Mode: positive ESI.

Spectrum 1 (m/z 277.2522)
67.0546 [22] [C5H7+] 81.0336 [21] 81.0699 [35] [C6H9+] 91.0542 [29] [C7H7+] 93.0700 [28] [C7H9+] 95.0856 [33] [C7H11+] 107.0856 [25] [C8H11+] 119.0855 [27] [C9H11+] 121.1014 [31] [C9H13+] 133.1010 [30] [C10H13+] 135.1166 [26] [C10H15+] 147.1169 [27] [C11H15+] 259.2424 [27] [C19H31+] 277.2527 [100] [precursor]
ID: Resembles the [M+H]+ spectrum of 2,4,6-Tri-tert-butylphenol (CC(C)(C)c1cc(C(C)(C)C)c(O)c(C(C)(C)C)c1, m/z 263.2369); the precursor differs by +CH2. Formula C19H32O, [M+H]+. Suggests one more CH2 (methylated form or homolog). Treat the relationship as a lead only. Retention 332 s.

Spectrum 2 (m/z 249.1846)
81.0700 [35] [C6H9+] 93.0699 [22] [C7H9+] 95.0857 [38] [C7H11+] 107.0856 [43] [C8H11+] 109.1012 [12] [C8H13+] 121.1012 [34] [C9H13+] 133.1013 [16] [C10H13+] 135.1168 [92] [C10H15+] 153.0913 [12] [C9H13O2+] 189.1638 [26] [C14H21+] 193.1221 [18] [C12H17O2+] 213.1640 [23] [C16H21+] 231.1748 [19] [C16H23O+] 249.1846 [100] [precursor]
ID: The ion is C16H25O2+. Retention 336 s.

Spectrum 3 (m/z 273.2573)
69.0702 [19] [C5H9+] 81.0701 [34] [C6H9+] 93.0699 [17] [C7H9+] 95.0856 [40] [C7H11+] 107.0855 [31] [C8H11+] 109.1012 [33] [C8H13+] 121.1011 [31] [C9H13+] 123.1168 [18] [C9H15+] 135.1168 [28] [C10H15+] 149.1325 [39] [C11H17+] 163.1482 [44] [C12H19+] 177.1637 [22] [C13H21+] 203.1797 [19] [C15H23+] 273.2578 [100] [precursor]
ID: The ion is C20H33+. Retention 336 s.

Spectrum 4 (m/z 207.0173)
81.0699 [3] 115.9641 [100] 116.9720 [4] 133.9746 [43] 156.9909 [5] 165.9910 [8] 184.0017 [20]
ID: Not annotated. Retention 349 s.

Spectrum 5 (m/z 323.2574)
69.0702 [37] [C5H9+] 81.0701 [87] [C6H9+] 83.0855 [35] [C6H11+] 95.0856 [91] [C7H11+] 107.0855 [53] [C8H11+] 109.1012 [84] [C8H13+] 121.1013 [41] [C9H13+] 123.1168 [100] [C9H15+] 135.1166 [49] [C10H15+] 137.1326 [40] [C10H17+] 149.1332 [44] [C11H17+] 193.1947 [87] [C14H25+] 213.1638 [52] 305.2485 [47] [C20H33O2+]
ID: The ion is C20H35O3+. Retention 344 s.

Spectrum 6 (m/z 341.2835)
81.0700 [9] [C6H9+] 85.0649 [9] [C5H9O+] 95.0856 [11] [C7H11+] 109.1012 [10] [C8H13+] 121.1010 [9] [C9H13+] 135.1167 [11] [C10H15+] 147.1168 [9] [C11H15+] 159.1170 [9] [C12H15+] 161.1322 [9] [C12H17+] 187.1481 [9] [C14H19+] 213.1638 [15] [C16H21+] 227.1794 [9] [C17H23+] 323.2733 [75] [C24H35+] 341.2841 [100] [precursor]
ID: The ion is C24H37O+. Retention 335 s.
Possible structures (probability): CC(CCC=O)C1CCC2C3CCC4CC(O)CCC4(C)C3=CCC12C as [M+H-H2O]+ (4%); CC(=O)CCCC1CCC2C3CC=C4CC(O)CCC4(C)C3CCC12C as [M+H-H2O]+ (3%); Lithocholic acid, CC(CCC(=O)O)C1CCC2C3CCC4CC(O)CCC4(C)C3CCC12C as [M+H-2H2O]+ (3%); none of these (90%)

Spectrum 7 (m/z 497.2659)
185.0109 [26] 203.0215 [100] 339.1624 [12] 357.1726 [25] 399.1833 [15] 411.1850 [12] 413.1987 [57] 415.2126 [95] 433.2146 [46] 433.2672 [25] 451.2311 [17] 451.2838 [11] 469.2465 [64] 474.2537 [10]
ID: Unknown. Retention 340 s.

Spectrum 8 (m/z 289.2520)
81.0699 [23] [C6H9+] 90.9766 [25] 95.0854 [39] [C7H11+] 107.0854 [18] [C8H11+] 109.1012 [33] [C8H13+] 121.1010 [21] [C9H13+] 123.1169 [15] [C9H15+] 135.1165 [16] [C10H15+] 149.1324 [27] [C11H17+] 161.1326 [11] [C12H17+] 163.1481 [13] [C12H19+] 231.2105 [11] [C17H27+] 271.2424 [28] [C20H31+] 289.2525 [100] [precursor]
ID: The ion is C20H33O+. Retention 325 s.

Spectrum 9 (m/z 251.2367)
55.0547 [14] [C4H7+] 57.0704 [14] [C4H9+] 67.0546 [23] [C5H7+] 69.0702 [24] [C5H9+] 81.0701 [48] [C6H9+] 83.0858 [25] [C6H11+] 93.0698 [12] [C7H9+] 95.0856 [44] [C7H11+] 97.1012 [17] [C7H13+] 109.1012 [20] [C8H13+] 121.1011 [22] [C9H13+] 135.1169 [21] [C10H15+] 233.2268 [17] [C17H29+] 251.2371 [100] [precursor]
ID: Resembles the [M+H-H2O]+ spectrum of FA 18:1 (m/z 265.2526); the precursor differs by -CH2. That gives C17H31O+. Treat the relationship as a lead only. Retention 350 s.

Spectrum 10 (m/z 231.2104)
81.0701 [21] [C6H9+] 93.0699 [10] [C7H9+] 95.0855 [32] [C7H11+] 107.0855 [17] [C8H11+] 109.1012 [24] [C8H13+] 121.1012 [40] [C9H13+] 133.1012 [11] [C10H13+] 135.1167 [62] [C10H15+] 147.1170 [14] [C11H15+] 149.1327 [33] [C11H17+] 161.1326 [17] [C12H17+] 175.1481 [23] [C13H19+] 213.1636 [19] 231.2108 [100] [precursor]
ID: The ion is C17H27+. Retention 339 s.
Possible structures for C17H28O [M+H-H2O]+ (probability): OC1(C2CCC3CCCCC3C2)C2CCCCC21 (11%); 8-(cyclohepten-1-yl)spiro[4.5]decan-8-ol, OC1(C2=CCCCCC2)CCC2(CCCC2)CC1 (5%); di(cycloocten-1-yl)methanol, OC(C1=CCCCCCC1)C1=CCCCCCC1 (4%); none of these (80%)

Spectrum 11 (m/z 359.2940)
67.0546 [15] [C5H7+] 81.0700 [51] [C6H9+] 93.0699 [20] [C7H9+] 95.0855 [62] [C7H11+] 107.0855 [32] [C8H11+] 109.1012 [42] [C8H13+] 121.1011 [52] [C9H13+] 123.1168 [17] [C9H15+] 135.1167 [75] [C10H15+] 149.1325 [59] [C11H17+] 163.1481 [28] [C12H19+] 181.1223 [14] [C11H17O2+] 195.1379 [25] [C12H19O2+] 359.2945 [100] [precursor]
ID: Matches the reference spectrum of Lithocholic acid. Formula C24H40O3, ion [M+H-H2O]+, structure CC(CCC(=O)O)C1CCC2C3CCC4CC(O)CCC4(C)C3CCC12C. Retention 334 s.

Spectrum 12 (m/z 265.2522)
57.0703 [18] [C4H9+] 67.0545 [19] [C5H7+] 69.0701 [48] [C5H9+] 81.0700 [41] [C6H9+] 83.0856 [45] [C6H11+] 95.0855 [47] [C7H11+] 97.1011 [43] [C7H13+] 109.1011 [31] [C8H13+] 111.1167 [19] [C8H15+] 121.1011 [28] [C9H13+] 135.1167 [32] [C10H15+] 149.1324 [22] [C11H17+] 247.2419 [47] [C18H31+] 265.2525 [100] [precursor]
ID: The ion is C18H33O+. Retention 348 s.

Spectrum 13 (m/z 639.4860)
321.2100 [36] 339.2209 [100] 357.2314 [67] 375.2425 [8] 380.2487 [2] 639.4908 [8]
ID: No annotation. Retention 349 s.

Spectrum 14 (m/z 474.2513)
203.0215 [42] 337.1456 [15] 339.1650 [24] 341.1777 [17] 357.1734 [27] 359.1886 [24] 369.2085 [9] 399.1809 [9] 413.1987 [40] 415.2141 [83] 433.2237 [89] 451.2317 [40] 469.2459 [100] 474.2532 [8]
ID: Unassigned. Retention 339 s.

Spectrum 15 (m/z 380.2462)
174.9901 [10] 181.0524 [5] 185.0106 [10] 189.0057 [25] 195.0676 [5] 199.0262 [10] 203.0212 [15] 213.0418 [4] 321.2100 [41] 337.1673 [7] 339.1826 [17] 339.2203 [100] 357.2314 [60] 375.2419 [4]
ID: No confident match or formula. Retention 348 s.

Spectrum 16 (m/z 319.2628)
67.0546 [23] [C5H7+] 79.0545 [12] [C6H7+] 81.0701 [28] [C6H9+] 87.0442 [39] [C4H7O2+] 93.0699 [20] [C7H9+] 95.0492 [22] [C6H7O+] 95.0856 [23] [C7H11+] 107.0854 [13] [C8H11+] 113.0597 [100] [C6H9O2+] 121.1012 [19] [C9H13+] 135.1170 [14] [C10H15+] 147.1169 [14] [C11H15+] 245.2266 [25] [C18H29+] 319.2636 [27] [precursor]
ID: The ion is C21H35O2+. Retention 352 s.

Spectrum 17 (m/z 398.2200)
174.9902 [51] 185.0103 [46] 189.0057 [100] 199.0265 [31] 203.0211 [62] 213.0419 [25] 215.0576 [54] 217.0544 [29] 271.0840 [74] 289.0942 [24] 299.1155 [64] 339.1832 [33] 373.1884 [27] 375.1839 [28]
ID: No annotation. Retention 348 s.

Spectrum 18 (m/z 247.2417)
67.0545 [15] [C5H7+] 69.0702 [11] [C5H9+] 81.0700 [28] [C6H9+] 93.0699 [24] [C7H9+] 95.0855 [31] [C7H11+] 107.0855 [27] [C8H11+] 109.1012 [20] [C8H13+] 121.1011 [43] [C9H13+] 124.0868 [11] 135.1167 [42] [C10H15+] 149.1325 [31] [C11H17+] 163.1481 [22] [C12H19+] 177.1638 [16] [C13H21+] 247.2421 [100] [precursor]
ID: The ion is C18H31+. Retention 348 s.

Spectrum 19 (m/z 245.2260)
81.0702 [15] [C6H9+] 95.0857 [22] [C7H11+] 119.0855 [22] [C9H11+] 121.1011 [17] [C9H13+] 133.1012 [23] [C10H13+] 135.1168 [15] [C10H15+] 147.1167 [24] [C11H15+] 149.1327 [13] [C11H17+] 161.1323 [27] [C12H17+] 163.1482 [14] [C12H19+] 175.1481 [20] [C13H19+] 189.1635 [11] [C14H21+] 235.8954 [16] 245.2263 [100] [precursor]
ID: The ion is C18H29+. Retention 330 s.

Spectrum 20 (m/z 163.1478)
69.0702 [11] [C5H9+] 79.0544 [8] [C6H7+] 81.0700 [33] [C6H9+] 93.0700 [23] [C7H9+] 95.0855 [24] [C7H11+] 105.0336 [10] 107.0855 [60] [C8H11+] 112.9667 [17] 113.9638 [20] 121.1012 [27] [C9H13+] 121.9567 [9] 131.9745 [11] 135.1168 [10] [C10H15+] 163.1482 [100] [precursor]
ID: The ion is C12H19+. Retention 334 s.

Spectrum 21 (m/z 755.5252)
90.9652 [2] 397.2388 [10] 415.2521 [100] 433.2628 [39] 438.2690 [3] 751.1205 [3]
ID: Unassigned. Retention 340 s.

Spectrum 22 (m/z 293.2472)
55.0183 [2] 67.0546 [8] [C5H7+] 69.0338 [2] 69.0702 [5] [C5H9+] 81.0337 [8] [C5H5O+] 81.0701 [8] [C6H9+] 87.0441 [13] [C4H7O2+] 95.0492 [20] [C6H7O+] 95.0856 [10] [C7H11+] 109.1014 [4] [C8H13+] 113.0597 [100] [C6H9O2+] 135.1157 [2] 168.1019 [5] 293.2478 [24] [precursor]
ID: The ion is C19H33O2+. Retention 346 s.

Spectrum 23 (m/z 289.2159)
81.0701 [14] [C6H9+] 93.0699 [14] [C7H9+] 95.0855 [17] [C7H11+] 107.0856 [11] [C8H11+] 109.1012 [14] [C8H13+] 121.1012 [21] [C9H13+] 133.1012 [15] [C10H13+] 135.1169 [19] [C10H15+] 147.1167 [21] [C11H15+] 161.1325 [18] [C12H17+] 175.1482 [26] [C13H19+] 207.1382 [10] [C13H19O2+] 253.1959 [9] [C19H25+] 289.2165 [100] [precursor]
ID: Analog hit: FA 20:4;O | [M+H-H2O]+ | delta -14.0157 | -CH2. Ion formula C19H29O2+. The link is tentative. Retention 339 s.

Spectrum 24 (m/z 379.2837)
67.0545 [69] [C5H7+] 69.0703 [18] [C5H9+] 81.0336 [22] [C5H5O+] 81.0700 [83] [C6H9+] 95.0855 [100] [C7H11+] 107.0855 [18] [C8H11+] 109.1013 [45] [C8H13+] 113.0598 [17] [C6H9O2+] 119.0855 [21] [C9H11+] 121.1011 [35] [C9H13+] 123.1167 [40] [C9H15+] 133.1012 [19] [C10H13+] 173.1327 [19] [C13H17+] 301.2518 [58] [C21H33O+]
ID: Ion C23H39O4+, likely [M+H]+ of C23H38O4; structure open. Retention 325 s.
Possible structures for C23H38O4 [M+H]+ (probability): Persenone A, CCCCCC=CCC=CCCCCCC=CC(=O)CC(O)COC(C)=O (18%); none of these (82%)

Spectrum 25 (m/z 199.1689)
55.0548 [54] [C4H7+] 57.0704 [32] [C4H9+] 69.0702 [92] [C5H9+] 71.0859 [27] [C5H11+] 81.0701 [40] [C6H9+] 83.0857 [100] [C6H11+] 93.0699 [22] [C7H9+] 95.0856 [29] [C7H11+] 97.0649 [24] [C6H9O+] 97.1013 [71] [C7H13+] 107.0855 [43] [C8H11+] 121.1011 [24] [C9H13+] 163.1482 [86] [C12H19+] 181.1587 [27] [C12H21O+]
ID: The ion is C12H23O2+. Retention 349 s.
Possible structures (probability): 5-Dodecanolide, CCCCCCCC1CCCC(=O)O1 as [M+H]+ (30%); 3-hydroxylauric acid, CCCCCCCCCC(O)CC(=O)O as [M+H-H2O]+ (3%); none of these (67%)

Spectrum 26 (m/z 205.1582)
81.0701 [24] [C6H9+] 95.0856 [46] [C7H11+] 109.1012 [40] [C8H13+] 113.9638 [19] 131.0855 [15] [C10H11+] 135.1168 [21] [C10H15+] 145.1011 [25] [C11H13+] 147.1168 [15] [C11H15+] 149.0234 [17] 149.1326 [28] [C11H17+] 159.1170 [15] [C12H15+] 161.1326 [35] [C12H17+] 187.1482 [75] [C14H19+] 205.1588 [100] [precursor]
ID: The ion is C14H21O+. Retention 340 s.

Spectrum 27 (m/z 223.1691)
81.0700 [43] [C6H9+] 93.0699 [24] [C7H9+] 95.0855 [86] [C7H11+] 107.0855 [53] [C8H11+] 109.1012 [100] [C8H13+] 121.1012 [29] [C9H13+] 145.1012 [16] [C11H13+] 149.0963 [16] [C10H13O+] 161.1327 [20] [C12H17+] 163.1482 [65] [C12H19+] 167.1066 [14] [C10H15O2+] 187.1482 [56] [C14H19+] 205.1587 [61] [C14H21O+] 223.1695 [52] [precursor]
ID: The ion is C14H23O2+. Retention 339 s.

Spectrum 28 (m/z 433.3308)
69.0701 [9] [C5H9+] 91.8707 [7] 147.1179 [7] 158.0352 [5] 173.1328 [8] [C13H17+] 214.0018 [8] 253.1946 [57] 271.2058 [100] [C19H27O+] 289.2157 [23] [C19H29O2+] 433.3332 [19] [precursor]
ID: Ion C27H45O4+, likely [M+H]+ of C27H44O4; structure open. Retention 330 s.
Possible structures for C27H44O4 [M+H]+ (probability): Gitogenin, CC1CCC2(OC1)OC1CC3C4CCC5CC(O)C(O)CC5(C)C4CCC3(C)C1C2C (35%); CC1CCC2(OC1)OC1CC3C4CCC5C(O)C(O)CCC5(C)C4CCC3(C)C1C2C (8%); 5beta-spirostan-1beta,3alpha-diol, CC1CCC2(OC1)OC1CC3C4CCC5CC(O)CC(O)C5(C)C4CCC3(C)C1C2C (7%); Rockogenin, CC1CCC2(OC1)OC1CC3C4CCC5CC(O)CCC5(C)C4CC(O)C3(C)C1C2C (6%); Chlorogenin, CC1CCC2(OC1)OC1CC3C4CC(O)C5CC(O)CCC5(C)C4CCC3(C)C1C2C (5%); none of these (39%)

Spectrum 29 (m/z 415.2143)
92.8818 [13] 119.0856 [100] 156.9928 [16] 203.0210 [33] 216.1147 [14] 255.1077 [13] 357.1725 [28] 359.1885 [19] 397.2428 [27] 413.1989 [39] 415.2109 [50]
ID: Unassigned. Retention 342 s.

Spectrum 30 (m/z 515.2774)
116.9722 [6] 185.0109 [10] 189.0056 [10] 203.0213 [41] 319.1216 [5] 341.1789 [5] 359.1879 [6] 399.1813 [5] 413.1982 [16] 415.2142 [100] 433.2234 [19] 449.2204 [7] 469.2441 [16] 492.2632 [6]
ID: No confident match or formula. Retention 335 s.

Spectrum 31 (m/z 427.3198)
69.0705 [6] [C5H9+] 93.0703 [5] [C7H9+] 95.0855 [9] [C7H11+] 109.1016 [12] [C8H13+] 123.1173 [7] [C9H15+] 135.1168 [7] [C10H15+] 151.0755 [100] [C9H11O2+] 165.0909 [10] [C10H13O2+] 177.0908 [7] [C11H13O2+] 191.1069 [31] [C12H15O2+] 203.1789 [8] [C15H23+] 205.1222 [14] [C13H17O2+] 284.0073 [7] 427.3201 [12] [precursor]
ID: The ion is C28H43O3+. Class: Prenol lipids. Retention 347 s.
Possible structures for C28H42O3 [M+H]+ (probability): 13'-Hydroxy-gamma-tocotrienol, CC(=CCCC(C)=CCCC(C)=CCCC1(C)CCc2cc(O)c(C)c(C)c2O1)CO (23%); CC(C)=CCCC(C)=CCCC(C)=CCCC(C)(O)CCC1=CC(=O)C(C)=C(C)C1=O (5%); CC(C)=CCCC(C)=CCCC(C)=CCCC1(C)CCc2c(C)c(OO)cc(C)c2O1 (4%); CC(C)=CCCC(C)=CCCC(C)=CCCC1(C)CCc2cc(OO)c(C)c(C)c2O1 (4%); none of these (64%)

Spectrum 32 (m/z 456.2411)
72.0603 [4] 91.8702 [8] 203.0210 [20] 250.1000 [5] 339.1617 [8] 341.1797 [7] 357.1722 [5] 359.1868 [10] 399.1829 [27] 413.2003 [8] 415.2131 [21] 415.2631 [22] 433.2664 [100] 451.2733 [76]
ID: Unassigned. Retention 341 s.

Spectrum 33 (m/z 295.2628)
55.0547 [35] [C4H7+] 67.0545 [60] [C5H7+] 69.0702 [66] [C5H9+] 81.0701 [99] [C6H9+] 83.0857 [64] [C6H11+] 87.0442 [76] [C4H7O2+] 93.0697 [35] [C7H9+] 95.0856 [98] [C7H11+] 107.0854 [39] [C8H11+] 109.1010 [59] [C8H13+] 119.0855 [37] [C9H11+] 121.1011 [68] [C9H13+] 133.1012 [38] [C10H13+] 295.2639 [100] [precursor]
ID: The ion is C19H35O2+. Retention 331 s.

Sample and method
Source: Homo sapiens
Instrument: Q Exactive
Study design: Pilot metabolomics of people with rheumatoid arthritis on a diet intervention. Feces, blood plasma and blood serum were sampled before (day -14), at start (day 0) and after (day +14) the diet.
Treatment: Rox diet
Clinical group: rheumatoid arthritis
Material: feces
Time: day 0 of diet
Project: Pilot Data - Human Rheumatoid arthritis
Tags: blood serum, blood plasma, fecal, human, metabolomics
